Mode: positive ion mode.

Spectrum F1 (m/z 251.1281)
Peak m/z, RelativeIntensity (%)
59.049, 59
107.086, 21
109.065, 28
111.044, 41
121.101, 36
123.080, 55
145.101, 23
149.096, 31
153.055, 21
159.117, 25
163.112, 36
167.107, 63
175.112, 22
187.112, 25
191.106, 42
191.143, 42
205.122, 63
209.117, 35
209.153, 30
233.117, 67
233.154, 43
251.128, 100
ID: C14H19O4+; most likely C14H18O4 as [M+H]+. No structure assigned. (p = 0.82). Observed at 4.6 min.
Peak assignments: m/z 59.049 C3H7O+ loss of C11H12O3; m/z 107.086 C8H11+ loss of C6H8O4; m/z 109.065 C7H9O+ loss of C7H10O3; m/z 111.044 C6H7O2+ loss of C8H12O2; m/z 121.101 C9H13+ loss of C5H6O4; m/z 123.080 C8H11O+ loss of C6H8O3; m/z 145.101 C11H13+ loss of C3H6O4; m/z 149.096 C10H13O+ loss of C4H6O3; m/z 153.055 C8H9O3+ loss of C6H10O; m/z 159.117 C12H15+ loss of C2H4O4; m/z 163.112 C11H15O+ loss of C3H4O3; m/z 167.107 C10H15O2+ loss of C4H4O2; m/z 175.112 C12H15O+ loss of C2H4O3; m/z 187.112 C13H15O+ loss of CH2O2 + H2O; m/z 191.106 C12H15O2+ loss of C2H4O2; m/z 205.122 C13H17O2+ loss of CH2O2; m/z 209.117 C12H17O3+ loss of C2H2O; m/z 233.117 C14H17O3+ loss of H2O; m/z 251.128 C14H19O4+ (precursor)

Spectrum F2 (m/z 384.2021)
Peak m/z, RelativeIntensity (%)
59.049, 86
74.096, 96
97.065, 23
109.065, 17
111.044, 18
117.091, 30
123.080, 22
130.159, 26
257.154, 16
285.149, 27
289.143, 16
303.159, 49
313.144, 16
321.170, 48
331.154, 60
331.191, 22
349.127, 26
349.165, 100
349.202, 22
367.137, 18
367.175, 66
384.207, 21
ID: Composition C19H30NO7+; not identified further. (p = 0.99). Observed at 4.7 min.
Peak assignments: m/z 59.049 C3H7O+; m/z 97.065 C6H9O+; m/z 109.065 C7H9O+; m/z 111.044 C6H7O2+; m/z 117.091 C6H13O2+; m/z 123.080 C8H11O+; m/z 257.154 C17H21O2+ loss of C2H9NO5; m/z 285.149 C18H21O3+ loss of CH9NO4; m/z 289.143 C17H21O4+ loss of C2H9NO3; m/z 303.159 C18H23O4+ loss of CH7NO3; m/z 313.144 C19H21O4+ loss of H9NO3; m/z 321.170 C18H25O5+ loss of CH5NO2; m/z 331.154 C19H23O5+ loss of 2 H2O + NH3; m/z 349.165 C19H25O6+ loss of H2O + NH3; m/z 367.175 C19H27O7+ loss of NH3

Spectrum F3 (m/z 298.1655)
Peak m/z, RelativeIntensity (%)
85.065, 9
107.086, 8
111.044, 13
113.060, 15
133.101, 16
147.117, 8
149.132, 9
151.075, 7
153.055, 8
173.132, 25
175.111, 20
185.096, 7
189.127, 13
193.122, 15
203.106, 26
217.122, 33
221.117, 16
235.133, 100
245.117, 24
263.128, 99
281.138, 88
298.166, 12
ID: Level 3: related to the [M+NH4]+ ion of Ambrosic acid, C=C(C(=O)O)C1CC2(C)C(=O)CCC23OC1CC3C, with +O (+15.9949 Da). That gives C15H20O5 ([M+NH4]+). Treat the relationship as a lead only. Observed at 4.7 min.
Peak assignments: m/z 85.065 C5H9O+; m/z 107.086 C8H11+ loss of C7H13NO5; m/z 133.101 C10H13+ loss of C5H11NO5; m/z 147.117 C11H15+ loss of C4H9NO5; m/z 173.132 C13H17+ loss of C2H7NO5; m/z 175.111 C12H15O+ loss of C3H9NO4; m/z 185.096 C13H13O+ loss of C2H11NO4; m/z 189.127 C13H17O+ loss of C2H7NO4; m/z 193.122 C12H17O2+ loss of C3H7NO3; m/z 203.106 C13H15O2+ loss of C2H9NO3; m/z 217.122 C14H17O2+ loss of CH7NO3; m/z 235.133 C14H19O3+ loss of CH5NO2; m/z 245.117 C15H17O3+ loss of 2 H2O + NH3; m/z 263.128 C15H19O4+ loss of H2O + NH3; m/z 281.138 C15H21O5+ loss of NH3; m/z 298.166 C15H24NO5+ (precursor)

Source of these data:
Organism listed for the study: Cyanobacteria
MS platform: Q Exactive
Study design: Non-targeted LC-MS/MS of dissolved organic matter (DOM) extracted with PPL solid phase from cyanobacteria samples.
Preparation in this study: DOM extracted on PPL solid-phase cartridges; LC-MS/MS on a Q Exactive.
Extract: PPL solid phase extraction
Material: dissolved organic matter PPL extract
Data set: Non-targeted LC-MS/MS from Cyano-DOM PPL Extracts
